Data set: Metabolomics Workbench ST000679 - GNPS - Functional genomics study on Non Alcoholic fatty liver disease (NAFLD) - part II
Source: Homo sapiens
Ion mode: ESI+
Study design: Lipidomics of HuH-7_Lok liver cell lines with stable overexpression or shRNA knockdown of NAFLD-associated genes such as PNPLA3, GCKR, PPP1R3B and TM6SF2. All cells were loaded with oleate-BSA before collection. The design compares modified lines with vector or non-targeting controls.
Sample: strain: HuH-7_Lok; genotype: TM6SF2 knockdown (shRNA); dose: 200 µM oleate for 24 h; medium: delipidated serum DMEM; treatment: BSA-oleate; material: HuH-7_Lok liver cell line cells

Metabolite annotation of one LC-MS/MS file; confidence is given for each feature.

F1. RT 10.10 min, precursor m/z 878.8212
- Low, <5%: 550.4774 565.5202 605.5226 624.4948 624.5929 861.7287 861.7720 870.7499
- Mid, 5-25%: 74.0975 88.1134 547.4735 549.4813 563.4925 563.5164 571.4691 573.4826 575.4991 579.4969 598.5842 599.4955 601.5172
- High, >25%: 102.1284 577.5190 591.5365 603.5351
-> The ion is C55H108NO6+. Likely class: Glycerolipids. (p = 0.94).
Peak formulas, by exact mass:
- 565.5202 = C36H69O4+
- 577.5190 = C37H69O4+
- 579.4969 = C36H67O5+
- 591.5365 = C38H71O4+
- 624.5929 = C39H78NO4+

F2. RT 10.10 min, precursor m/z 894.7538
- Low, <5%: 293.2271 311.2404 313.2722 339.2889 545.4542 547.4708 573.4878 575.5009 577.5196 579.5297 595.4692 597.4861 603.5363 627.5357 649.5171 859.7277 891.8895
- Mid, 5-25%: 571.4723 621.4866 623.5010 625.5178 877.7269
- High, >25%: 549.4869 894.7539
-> triacylglycerol; TG 54:7; C57H96O6; [M+NH4]+.
Peak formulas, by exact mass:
- 313.2722 = C19H37O3+
- 339.2889 = C21H39O3+
- 545.4542 = C35H61O4+
- 547.4708 = C35H63O4+
- 549.4869 = C35H65O4+
- 571.4723 = C37H63O4+
- 573.4878 = C37H65O4+
- 577.5196 = C37H69O4+
- 595.4692 = C39H63O4+
- 597.4861 = C39H65O4+
- 621.4866 = C41H65O4+
- 623.5010 = C41H67O4+
- 625.5178 = C41H69O4+
- 627.5357 = C41H71O4+
- 649.5171 = C43H69O4+
- 877.7269 = C57H97O6+ (loss of NH3)
- 894.7539 = precursor

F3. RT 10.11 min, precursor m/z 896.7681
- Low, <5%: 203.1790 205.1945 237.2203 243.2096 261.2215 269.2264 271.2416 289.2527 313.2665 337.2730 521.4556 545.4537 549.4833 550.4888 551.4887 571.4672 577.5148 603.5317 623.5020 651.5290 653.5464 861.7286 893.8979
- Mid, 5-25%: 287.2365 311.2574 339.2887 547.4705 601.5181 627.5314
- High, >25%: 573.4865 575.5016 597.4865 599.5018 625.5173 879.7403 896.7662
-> [M+NH4]+ of TG 54:6, C57H98O6 (rule-based lipid annotation).
Peak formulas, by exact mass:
- 203.1790 = C15H23+
- 269.2264 = C20H29+
- 287.2365 = C20H31O+
- 289.2527 = C20H33O+
- 311.2574 = C19H35O3+
- 337.2730 = C21H37O3+
- 339.2887 = C21H39O3+
- 521.4556 = C33H61O4+
- 547.4705 = C35H63O4+
- 573.4865 = C37H65O4+
- 575.5016 = C37H67O4+
- 597.4865 = C39H65O4+
- 599.5018 = C39H67O4+
- 601.5181 = C39H69O4+
- 603.5317 = C39H71O4+
- 623.5020 = C41H67O4+
- 625.5173 = C41H69O4+
- 627.5314 = C41H71O4+
- 653.5464 = C43H73O4+
- 861.7286 = C57H97O5+ (loss of H2O + NH3)
- 879.7403 = C57H99O6+ (loss of NH3)
- 896.7662 = precursor
